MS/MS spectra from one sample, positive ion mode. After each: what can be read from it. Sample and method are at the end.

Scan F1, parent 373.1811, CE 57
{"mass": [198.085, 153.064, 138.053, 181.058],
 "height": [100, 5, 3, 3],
 "assignment": ["C6H13N3NaO3+", "C5H10N2NaO2+", "", ""]}
Result: Ion formula C12H26N6NaO6+; adduct and structure open. Likely class: Carboxylic acids and derivatives. RT 530 s.

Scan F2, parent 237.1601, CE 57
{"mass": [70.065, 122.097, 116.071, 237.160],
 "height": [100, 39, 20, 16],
 "assignment": ["C4H8N+", "C8H12N+", "C5H10NO2+", "C13H21N2O2+ (precursor)"]}
Result: Ion formula C13H21N2O2+; adduct and structure open. RT 523 s.

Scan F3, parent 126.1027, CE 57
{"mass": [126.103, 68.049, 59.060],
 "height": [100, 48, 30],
 "assignment": ["C6H12N3+ (precursor)", "C4H6N+ (C2H6N2 lost)", "C2H7N2+ (C4H5N lost)"]}
Result: C6H12N3+; most likely C6H11N3 as [M+H]+. No structure assigned. RT 465 s.
Structure candidates for C6H11N3 [M+H]+, most likely first: 1-Methylhistamine, Cn1cnc(CCN)c1: 0.11 | something else: 0.89

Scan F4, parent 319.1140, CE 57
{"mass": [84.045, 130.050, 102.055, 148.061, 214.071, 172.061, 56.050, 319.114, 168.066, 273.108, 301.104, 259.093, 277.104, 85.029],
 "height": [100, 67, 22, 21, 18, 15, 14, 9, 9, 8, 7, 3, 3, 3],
 "assignment": ["C4H6NO+", "C5H8NO3+", "C4H8NO2+", "C5H10NO4+", "C9H12NO5+", "C7H10NO4+", "C3H6N+", "C12H19N2O8+ (precursor)", "C8H10NO3+", "", "C12H17N2O7+ (H2O lost)", "C10H15N2O6+ (C2H4O2 lost)", "C10H17N2O7+ (C2H2O lost)", "C4H5O2+"]}
Result: Level 3: related to the [M+H]+ ion of .gamma.-Glutamyl-L-glutamic Acid, NC(CCC(=O)NC(CCC(=O)O)C(=O)O)C(=O)O, with +C2H2O (+42.0106 Da). So [M+H]+ of C12H18N2O8. The scaffold is a hypothesis. RT 505 s.

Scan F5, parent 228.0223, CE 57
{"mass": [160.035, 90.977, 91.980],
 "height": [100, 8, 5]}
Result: No annotation. RT 460 s.

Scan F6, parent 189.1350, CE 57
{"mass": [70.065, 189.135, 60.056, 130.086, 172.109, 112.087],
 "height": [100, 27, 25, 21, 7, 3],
 "assignment": ["C4H8N+", "C7H17N4O2+ (precursor)", "", "C6H12NO2+ (CH5N3 lost)", "C7H14N3O2+ (NH3 lost)", "C5H10N3+ (C2H7NO2 lost)"]}
Result: [M+H]+ of C7H16N4O2. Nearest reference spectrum Arginine methyl ester, COC(=O)C(N)CCCNC(=N)N; the fit is partial, so an isomer is as likely. RT 472 s.

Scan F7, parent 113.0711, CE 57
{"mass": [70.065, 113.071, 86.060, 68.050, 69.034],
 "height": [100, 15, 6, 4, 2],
 "assignment": ["C4H8N+ (HNCO lost)", "C5H9N2O+ (precursor)", "C4H8NO+ (HCN lost)", "C4H6N+ (CH3NO lost)", ""]}
Result: Ion formula C5H9N2O+; adduct and structure open. Possibly formed in the source. RT 524 s.

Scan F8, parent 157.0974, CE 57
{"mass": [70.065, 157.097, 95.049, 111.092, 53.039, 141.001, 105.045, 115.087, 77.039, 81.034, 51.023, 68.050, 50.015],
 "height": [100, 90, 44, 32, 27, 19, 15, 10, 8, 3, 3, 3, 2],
 "assignment": ["C4H8N+ (C3H5NO2 lost)", "C7H13N2O2+ (precursor)", "C6H7O+ (CH6N2O lost)", "C6H11N2+ (CH2O2 lost)", "C4H5+", "", "C6H5N2+ (CH8O2 lost)", "C5H11N2O+ (C2H2O lost)", "C6H5+ (CH8N2O2 lost)", "", "", "", ""]}
Result: C7H13N2O2+; most likely C7H12N2O2 as [M+H]+. No structure assigned. RT 442 s.

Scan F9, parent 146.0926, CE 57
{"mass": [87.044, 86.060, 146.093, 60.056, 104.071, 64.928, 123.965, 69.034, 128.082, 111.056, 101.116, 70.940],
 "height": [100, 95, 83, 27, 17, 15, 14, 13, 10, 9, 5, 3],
 "assignment": ["C4H7O2+ from *CCCC(=O)O", "C4H8NO+ (CH4N2O lost)", "C5H12N3O2+ (precursor)", "", "C4H10NO2+ (CH2N2 lost)", "", "", "C4H5O+ (CH7N3O lost)", "C5H10N3O+ (H2O lost)", "C5H7N2O+ (H2O + NH3 lost)", "", ""]}
Result: C5H11N3O2, seen as [M+H]+. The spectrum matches 4-guanidinobutanoic acid, NC(N)=NCCCC(=O)O (MSI level 2). RT 451 s.

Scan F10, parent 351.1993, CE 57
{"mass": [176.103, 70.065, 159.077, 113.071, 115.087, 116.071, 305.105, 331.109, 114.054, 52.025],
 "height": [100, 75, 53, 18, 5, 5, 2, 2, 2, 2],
 "assignment": ["C6H14N3O3+", "C4H8N+", "C6H11N2O3+", "C5H9N2O+", "C5H11N2O+", "C5H10NO2+", "", "", "", ""]}
Result: Ion formula C12H27N6O6+; adduct and structure open. Likely class: Carboxylic acids and derivatives. RT 524 s.

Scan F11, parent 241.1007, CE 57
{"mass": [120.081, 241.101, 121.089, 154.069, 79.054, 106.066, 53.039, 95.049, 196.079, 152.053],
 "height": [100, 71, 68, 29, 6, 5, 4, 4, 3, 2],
 "assignment": ["C8H10N+", "C11H17N2O2S+ (precursor)", "C8H11N+•", "C8H12NS+ (C3H5NO2 lost)", "C6H7+", "C7H8N+", "C4H5+", "C6H7O+", "", ""]}
Result: C11H17N2O2S+; most likely C11H16N2O2S as [M+H]+. No structure assigned. Likely class: Carboxylic acids and derivatives. RT 486 s.

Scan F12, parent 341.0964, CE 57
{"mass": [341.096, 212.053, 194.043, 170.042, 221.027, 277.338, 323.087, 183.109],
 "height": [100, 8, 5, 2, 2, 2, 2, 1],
 "assignment": ["C12H18N2NaO8+ (precursor)", "C7H11NNaO5+", "C7H9NNaO4+", "C5H9NNaO4+", "C5H10NaO8+", "", "C12H16N2NaO7+ (H2O lost)", ""]}
Result: C12H18N2NaO8+; most likely C12H18N2O8 as [M+Na]+. No structure assigned. RT 505 s.

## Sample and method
Source given for the study: Eggerthella lenta
Instrument: Thermo Q Exactive HF hybrid Orbitrap
Sample: sample: R_2243_TP3i_1; arg group: R; time point: TP3; time: 44; strain: 2243
Dataset: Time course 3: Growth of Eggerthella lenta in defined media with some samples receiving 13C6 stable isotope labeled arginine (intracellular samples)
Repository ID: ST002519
